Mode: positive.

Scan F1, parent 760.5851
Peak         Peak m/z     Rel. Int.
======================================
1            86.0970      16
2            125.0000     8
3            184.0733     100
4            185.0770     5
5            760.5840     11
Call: phosphatidylcholine; PC 34:1; C42H82NO8P; [M+H]+. It comes off at 595 s.
Annotated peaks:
  86.0970 C5H12N+
  125.0000 C2H6O4P+
  184.0733 C5H15NO4P+
  760.5840 C42H83NO8P+ (precursor)

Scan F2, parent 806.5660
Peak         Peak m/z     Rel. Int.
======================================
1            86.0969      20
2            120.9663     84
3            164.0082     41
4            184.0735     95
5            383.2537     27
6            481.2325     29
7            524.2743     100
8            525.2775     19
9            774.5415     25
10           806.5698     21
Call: Fragments are those of a phosphatidylcholine. Mass fits PC 38:6, C46H80NO8P, as [M+H]+. It comes off at 596 s.
Annotated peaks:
  86.0969 C5H12N+
  184.0735 C5H15NO4P+
  774.5415 C45H77NO7P+ loss of CH4O
  806.5698 C46H81NO8P+ (precursor)

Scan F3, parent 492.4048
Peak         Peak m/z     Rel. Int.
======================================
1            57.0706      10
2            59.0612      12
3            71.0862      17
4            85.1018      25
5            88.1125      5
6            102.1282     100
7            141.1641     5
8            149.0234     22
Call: Ion formula C30H54NO4+; adduct and structure open. Class: Benzene and substituted derivatives. It comes off at 595 s.
Annotated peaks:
  57.0706 C4H9+
  71.0862 C5H11+
  85.1018 C6H13+
  141.1641 C10H21+
  149.0234 C8H5O3+

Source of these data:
Source: Homo sapiens
Extract: chloroform/methanol (2:1)
Material: plasma
Title: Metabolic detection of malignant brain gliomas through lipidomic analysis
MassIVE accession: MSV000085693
